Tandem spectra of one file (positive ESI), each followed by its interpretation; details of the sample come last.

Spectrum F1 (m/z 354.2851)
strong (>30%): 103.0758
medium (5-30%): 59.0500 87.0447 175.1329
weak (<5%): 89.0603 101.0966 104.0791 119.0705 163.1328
Ion C17H40NO6+, likely [M+NH4]+ of C17H36O6; structure open. Elutes at 0.0 min.
Peaks:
- 59.0500 C3H7O+
- 87.0447 C4H7O2+
- 103.0758 C5H11O2+
- 175.1329 C9H19O3+
Structure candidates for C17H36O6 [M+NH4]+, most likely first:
- CCCCOCCOCCOCOCCOCCOCCCC, p=42%
- other, p=58%

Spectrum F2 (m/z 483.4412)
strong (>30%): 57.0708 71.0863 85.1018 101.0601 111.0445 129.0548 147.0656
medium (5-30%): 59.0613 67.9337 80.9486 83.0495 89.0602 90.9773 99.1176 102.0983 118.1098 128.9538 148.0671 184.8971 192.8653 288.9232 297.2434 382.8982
Ion C30H59O4+, likely [M+H]+ of C30H58O4; structure open. Class: Fatty Acyls. Elutes at 0.1 min.
Peaks:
- 57.0708 C4H9+
- 71.0863 C5H11+
- 83.0495 C5H7O+
- 85.1018 C6H13+
- 99.1176 C7H15+
- 101.0601 C5H9O2+
- 111.0445 C6H7O2+
- 129.0548 C6H9O3+
- 147.0656 C6H11O4+
- 297.2434 C18H33O3+
Structure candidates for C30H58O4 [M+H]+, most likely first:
- bis(10-methylundecyl) hexanedioate, CC(C)CCCCCCCCCOC(=O)CCCCC(=O)OCCCCCCCCCC(C)C, p=24%
- didodecyl hexanedioate, CCCCCCCCCCCCOC(=O)CCCCC(=O)OCCCCCCCCCCCC, p=9%
- bis(2-ethyldecyl) hexanedioate, CCCCCCCCC(CC)COC(=O)CCCCC(=O)OCC(CC)CCCCCCCC, p=5%
- bis(2-butyloctyl) hexanedioate, CCCCCCC(CCCC)COC(=O)CCCCC(=O)OCC(CCCC)CCCCCC, p=4%
- other, p=58%

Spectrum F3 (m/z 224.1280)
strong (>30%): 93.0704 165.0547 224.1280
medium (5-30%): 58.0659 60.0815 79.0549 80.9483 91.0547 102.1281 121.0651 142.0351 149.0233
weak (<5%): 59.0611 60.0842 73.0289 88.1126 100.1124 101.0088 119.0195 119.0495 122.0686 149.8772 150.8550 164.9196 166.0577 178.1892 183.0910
Composition C12H18NO3+; not identified further. Elutes at 0.1 min.
Peaks:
- 58.0659 C3H8N+
- 60.0815 C3H10N+
- 73.0289 C3H5O2+
- 79.0549 C6H7+
- 88.1126 C5H14N+
- 91.0547 C7H7+
- 93.0704 C7H9+
- 119.0495 C8H7O+
- 121.0651 C8H9O+
- 165.0547 C9H9O3+ loss of C3H9N
- 224.1280 C12H18NO3+ precursor

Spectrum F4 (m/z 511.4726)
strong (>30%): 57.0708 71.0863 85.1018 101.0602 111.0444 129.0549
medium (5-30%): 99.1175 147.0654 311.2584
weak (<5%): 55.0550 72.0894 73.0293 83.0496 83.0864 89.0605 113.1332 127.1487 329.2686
Composition C32H63O4+; not identified further. Class: Fatty Acyls. Elutes at 0.2 min.
Peaks:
- 57.0708 C4H9+
- 71.0863 C5H11+
- 85.1018 C6H13+
- 99.1175 C7H15+
- 101.0602 C5H9O2+
- 111.0444 C6H7O2+
- 129.0549 C6H9O3+
- 147.0654 C6H11O4+
- 311.2584 C19H35O3+
- 329.2686 C19H37O4+

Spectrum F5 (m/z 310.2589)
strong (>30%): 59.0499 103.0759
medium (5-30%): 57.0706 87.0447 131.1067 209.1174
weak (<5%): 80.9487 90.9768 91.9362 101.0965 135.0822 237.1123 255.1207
Ion C15H36NO5+, likely [M+NH4]+ of C15H32O5; structure open. Elutes at 0.3 min.
Peaks:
- 57.0706 C4H9+
- 59.0499 C3H7O+
- 87.0447 C4H7O2+
- 103.0759 C5H11O2+
- 131.1067 C7H15O2+
Structure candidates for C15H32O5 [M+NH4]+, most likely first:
- CCCCOCCOCCOCOCCOCCCC (in silico), p=19%
- other, p=81%

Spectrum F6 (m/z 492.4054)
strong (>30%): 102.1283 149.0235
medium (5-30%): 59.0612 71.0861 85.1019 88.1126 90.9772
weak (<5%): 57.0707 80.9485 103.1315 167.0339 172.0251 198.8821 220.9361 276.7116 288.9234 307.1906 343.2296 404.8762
Composition C30H54NO4+; not identified further. Class: Benzene and substituted derivatives. Elutes at 0.4 min.
Peaks:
- 57.0707 C4H9+
- 71.0861 C5H11+
- 85.1019 C6H13+
- 149.0235 C8H5O3+
- 167.0339 C8H7O4+

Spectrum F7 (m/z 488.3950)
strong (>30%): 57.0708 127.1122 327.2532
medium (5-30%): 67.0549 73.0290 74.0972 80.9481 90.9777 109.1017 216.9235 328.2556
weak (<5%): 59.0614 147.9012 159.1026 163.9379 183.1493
Composition C27H54NO6+; not identified further. Elutes at 0.4 min.
Peaks:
- 57.0708 C4H9+
- 67.0549 C5H7+
- 73.0290 C3H5O2+
- 109.1017 C8H13+
- 127.1122 C8H15O+
- 159.1026 C8H15O3+
- 327.2532 C19H35O4+

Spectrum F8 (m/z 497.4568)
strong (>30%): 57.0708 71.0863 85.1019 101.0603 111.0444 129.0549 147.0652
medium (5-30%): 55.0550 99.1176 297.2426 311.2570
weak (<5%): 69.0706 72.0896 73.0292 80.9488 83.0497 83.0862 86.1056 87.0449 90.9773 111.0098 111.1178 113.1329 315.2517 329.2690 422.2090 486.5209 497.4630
Composition C31H61O4+; not identified further. Elutes at 0.5 min.
Peaks:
- 55.0550 C4H7+
- 57.0708 C4H9+
- 71.0863 C5H11+
- 85.1019 C6H13+
- 99.1176 C7H15+
- 101.0603 C5H9O2+
- 111.0444 C6H7O2+
- 113.1329 C8H17+
- 129.0549 C6H9O3+
- 147.0652 C6H11O4+
- 297.2426 C18H33O3+
- 497.4630 C31H61O4+ precursor

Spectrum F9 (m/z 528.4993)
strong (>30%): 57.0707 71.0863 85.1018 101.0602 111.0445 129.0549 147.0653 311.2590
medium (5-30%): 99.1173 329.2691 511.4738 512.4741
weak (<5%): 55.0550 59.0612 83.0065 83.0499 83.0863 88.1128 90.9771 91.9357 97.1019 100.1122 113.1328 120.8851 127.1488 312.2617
Ion C32H66NO4+, likely [M+NH4]+ of C32H62O4; structure open. Class: Fatty Acyls. Elutes at 0.5 min.
Peaks:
- 55.0550 C4H7+
- 57.0707 C4H9+
- 71.0863 C5H11+
- 85.1018 C6H13+
- 99.1173 C7H15+
- 101.0602 C5H9O2+
- 111.0445 C6H7O2+
- 129.0549 C6H9O3+
- 147.0653 C6H11O4+
- 329.2691 C19H37O4+
- 511.4738 C32H63O4+ loss of NH3
Structure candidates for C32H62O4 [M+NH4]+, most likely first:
- bis(11-methyldodecyl) hexanedioate, CC(C)CCCCCCCCCCOC(=O)CCCCC(=O)OCCCCCCCCCCC(C)C, p=23%
- ditridecyl hexanedioate, CCCCCCCCCCCCCOC(=O)CCCCC(=O)OCCCCCCCCCCCCC, p=6%
- bis(3-butylnonyl) hexanedioate, CCCCCCC(CCCC)CCOC(=O)CCCCC(=O)OCCC(CCCC)CCCCCC, p=5%
- other, p=66%

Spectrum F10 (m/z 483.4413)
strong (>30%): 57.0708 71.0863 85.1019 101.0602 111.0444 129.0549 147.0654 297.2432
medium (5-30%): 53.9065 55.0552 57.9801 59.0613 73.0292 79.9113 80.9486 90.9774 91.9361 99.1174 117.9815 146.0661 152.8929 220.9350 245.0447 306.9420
Ion C30H59O4+, likely [M+H]+ of C30H58O4; structure open. Class: Fatty Acyls. Elutes at 0.5 min.
Peaks:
- 55.0552 C4H7+
- 57.0708 C4H9+
- 71.0863 C5H11+
- 73.0292 C3H5O2+
- 85.1019 C6H13+
- 99.1174 C7H15+
- 101.0602 C5H9O2+
- 111.0444 C6H7O2+
- 129.0549 C6H9O3+
- 147.0654 C6H11O4+
- 297.2432 C18H33O3+
Structure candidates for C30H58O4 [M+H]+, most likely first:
- bis(10-methylundecyl) hexanedioate, CC(C)CCCCCCCCCOC(=O)CCCCC(=O)OCCCCCCCCCC(C)C, p=24%
- didodecyl hexanedioate, CCCCCCCCCCCCOC(=O)CCCCC(=O)OCCCCCCCCCCCC, p=9%
- bis(2-ethyldecyl) hexanedioate, CCCCCCCCC(CC)COC(=O)CCCCC(=O)OCC(CC)CCCCCCCC, p=5%
- bis(2-butyloctyl) hexanedioate, CCCCCCC(CCCC)COC(=O)CCCCC(=O)OCC(CCCC)CCCCCC, p=4%
- other, p=58%

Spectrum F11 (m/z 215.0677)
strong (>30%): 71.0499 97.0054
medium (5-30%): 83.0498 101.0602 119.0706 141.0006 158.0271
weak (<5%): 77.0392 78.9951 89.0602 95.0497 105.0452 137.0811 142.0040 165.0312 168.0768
Ion C6H16O6P+, likely [M+H]+ of C6H15O6P; structure open. Elutes at 0.6 min.
Peaks:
- 71.0499 C4H7O+
- 83.0498 C5H7O+
- 95.0497 C6H7O+
- 97.0054 CH6O3P+
- 101.0602 C5H9O2+
- 119.0706 C5H11O3+ loss of CH5O3P
Structure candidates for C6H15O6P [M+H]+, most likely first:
- CP(=O)(O)OCC(CO)(CO)CO (in silico), p=19%
- CC(O)(CO)C(O)COP(C)(=O)O, p=3%
- other, p=78%

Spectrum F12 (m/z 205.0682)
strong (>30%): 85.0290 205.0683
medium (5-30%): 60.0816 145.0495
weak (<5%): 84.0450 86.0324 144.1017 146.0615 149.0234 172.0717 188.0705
Mannitol, OCC(O)C(O)C(O)C(O)CO or a close isomer (C6H14O6, [M+Na]+). Class: Organooxygen compounds. Elutes at 0.6 min.
Peaks:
- 85.0290 C4H5O2+
- 145.0495 C6H9O4+ loss of H5NaO2
- 205.0683 C6H14NaO6+ precursor
Structure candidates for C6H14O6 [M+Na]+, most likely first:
- Mannitol, OCC(O)C(O)C(O)C(O)CO, p=93%
- other, p=7%

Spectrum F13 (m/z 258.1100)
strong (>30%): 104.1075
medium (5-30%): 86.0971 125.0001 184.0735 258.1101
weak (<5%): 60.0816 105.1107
Level 2: Glycero-3-phosphocholine | C8H21NO6P | [M]+ | C[N+](C)(C)CCOP(=O)(O)OCC(O)CO. Class: Lipids and lipid-like molecules / Glycerophospholipids. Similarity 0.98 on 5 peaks. Elutes at 0.6 min.
Peaks:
- 60.0816 C3H10N+
- 86.0971 C5H12N+
- 104.1075 C5H14NO+
- 125.0001 C2H6O4P+
- 184.0735 C5H15NO4P+ loss of C3H6O2
- 258.1101 C8H21NO6P+ precursor

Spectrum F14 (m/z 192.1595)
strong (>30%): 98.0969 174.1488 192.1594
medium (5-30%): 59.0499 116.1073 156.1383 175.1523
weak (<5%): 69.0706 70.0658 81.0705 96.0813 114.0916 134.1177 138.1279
Putatively Triisopropanolamine (C9H21NO3, [M+H]+): CC(O)CN(CC(C)O)CC(C)O. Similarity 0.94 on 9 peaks. Elutes at 0.6 min.
Peaks:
- 59.0499 C3H7O+
- 81.0705 C6H9+
- 96.0813 C6H10N+ loss of C3H12O3
- 98.0969 C6H12N+ loss of C3H10O3
- 114.0916 C6H12NO+ loss of C3H10O2
- 116.1073 C6H14NO+ loss of C3H8O2
- 138.1279 C9H16N+ loss of 3 H2O
- 156.1383 C9H18NO+ loss of 2 H2O
- 174.1488 C9H20NO2+ loss of H2O
- 192.1594 C9H22NO3+ precursor

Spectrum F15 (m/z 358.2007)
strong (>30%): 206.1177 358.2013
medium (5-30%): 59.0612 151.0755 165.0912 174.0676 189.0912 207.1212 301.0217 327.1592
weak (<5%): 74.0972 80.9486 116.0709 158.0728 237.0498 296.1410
Level 3: C21H27NO4 | [M+H]+ | Laudanosine or isomer | COc1cc2c(cc1OC)C(Cc1ccc(OC)c(OC)c1)N(C)CC2. Belongs to Isoquinolines and derivatives. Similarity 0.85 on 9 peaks. Elutes at 0.7 min.
Peaks:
- 151.0755 C9H11O2+
- 165.0912 C10H13O2+
- 189.0912 C12H13O2+
- 206.1177 C12H16NO2+
- 327.1592 C20H23O4+ loss of CH5N
- 358.2013 C21H28NO4+ precursor

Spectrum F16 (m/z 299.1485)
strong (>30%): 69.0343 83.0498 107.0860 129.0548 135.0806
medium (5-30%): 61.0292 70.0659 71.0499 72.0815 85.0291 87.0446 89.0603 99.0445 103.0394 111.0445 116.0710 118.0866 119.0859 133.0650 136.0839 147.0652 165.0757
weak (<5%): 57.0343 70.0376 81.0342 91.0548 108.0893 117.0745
Ion C15H23O6+, likely [M+H]+ of C15H22O6; structure open. Elutes at 0.7 min.
Peaks:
- 57.0343 C3H5O+
- 61.0292 C2H5O2+
- 69.0343 C4H5O+
- 71.0499 C4H7O+
- 81.0342 C5H5O+
- 83.0498 C5H7O+
- 85.0291 C4H5O2+
- 87.0446 C4H7O2+
- 89.0603 C4H9O2+
- 91.0548 C7H7+
- 99.0445 C5H7O2+
- 103.0394 C4H7O3+
- 107.0860 C8H11+
- 111.0445 C6H7O2+
- 119.0859 C9H11+
- 129.0548 C6H9O3+
- 133.0650 C9H9O+
- 135.0806 C9H11O+
- 147.0652 C6H11O4+
- 165.0757 C6H13O5+
Structure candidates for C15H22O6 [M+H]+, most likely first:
- Cc1ccc(C2OCC(O)C(C(O)C(O)CO)O2)cc1C, p=14%
- Cc1ccc(C2OC(CO)C(O)C(C(O)CO)O2)cc1C, p=11%
- Cc1ccc(C2OCC(O)C(C(O)C(O)CO)O2)c(C)c1, p=5%
- other, p=70%

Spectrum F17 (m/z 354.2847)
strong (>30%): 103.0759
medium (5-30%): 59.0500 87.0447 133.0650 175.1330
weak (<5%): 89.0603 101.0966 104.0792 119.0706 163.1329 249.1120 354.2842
Ion C17H40NO6+, likely [M+NH4]+ of C17H36O6; structure open. Class: Organooxygen compounds. Elutes at 0.7 min.
Peaks:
- 59.0500 C3H7O+
- 87.0447 C4H7O2+
- 103.0759 C5H11O2+
- 133.0650 C9H9O+
- 175.1330 C9H19O3+
- 354.2842 C17H40NO6+ precursor
Structure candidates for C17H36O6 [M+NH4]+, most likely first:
- CCCCOCCOCCOCOCCOCCOCCCC, p=42%
- other, p=58%

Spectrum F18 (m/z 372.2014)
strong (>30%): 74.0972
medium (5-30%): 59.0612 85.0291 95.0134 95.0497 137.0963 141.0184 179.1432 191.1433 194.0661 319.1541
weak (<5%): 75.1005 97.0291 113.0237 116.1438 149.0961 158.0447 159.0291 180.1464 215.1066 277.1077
Composition C18H30NO7+; not identified further. Elutes at 0.8 min.
Peaks:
- 85.0291 C4H5O2+
- 95.0134 C5H3O2+
- 95.0497 C6H7O+
- 137.0963 C9H13O+
- 141.0184 C6H5O4+
- 159.0291 C6H7O5+
- 179.1432 C12H19O+
- 191.1433 C13H19O+
- 194.0661 C6H12NO6+
- 319.1541 C18H23O5+ loss of 2 H2O + NH3

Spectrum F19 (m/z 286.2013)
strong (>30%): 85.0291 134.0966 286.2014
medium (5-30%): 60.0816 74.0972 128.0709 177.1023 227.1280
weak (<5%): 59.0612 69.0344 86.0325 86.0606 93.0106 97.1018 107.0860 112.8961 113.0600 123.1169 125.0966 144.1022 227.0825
Level 3: CAR 8:1 | C15H27NO4 | [M+H]+. Elutes at 0.8 min.
Peaks:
- 60.0816 C3H10N+
- 74.0972 C4H12N+
- 85.0291 C4H5O2+
- 107.0860 C8H11+
- 128.0709 C6H10NO2+
- 134.0966 C9H12N+
- 227.1280 C12H19O4+ loss of C3H9N
- 286.2014 C15H28NO4+ precursor

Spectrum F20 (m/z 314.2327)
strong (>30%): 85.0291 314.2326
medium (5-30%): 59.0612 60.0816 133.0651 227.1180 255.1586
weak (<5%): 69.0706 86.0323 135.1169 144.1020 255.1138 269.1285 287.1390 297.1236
Level 3: CAR 10:1 | C17H31NO4 | [M+H]+. Elutes at 0.8 min.
Peaks:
- 60.0816 C3H10N+
- 85.0291 C4H5O2+
- 133.0651 C9H9O+
- 255.1586 C14H23O4+ loss of C3H9N
- 314.2326 C17H32NO4+ precursor

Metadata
Organism: Homo sapiens
Preparation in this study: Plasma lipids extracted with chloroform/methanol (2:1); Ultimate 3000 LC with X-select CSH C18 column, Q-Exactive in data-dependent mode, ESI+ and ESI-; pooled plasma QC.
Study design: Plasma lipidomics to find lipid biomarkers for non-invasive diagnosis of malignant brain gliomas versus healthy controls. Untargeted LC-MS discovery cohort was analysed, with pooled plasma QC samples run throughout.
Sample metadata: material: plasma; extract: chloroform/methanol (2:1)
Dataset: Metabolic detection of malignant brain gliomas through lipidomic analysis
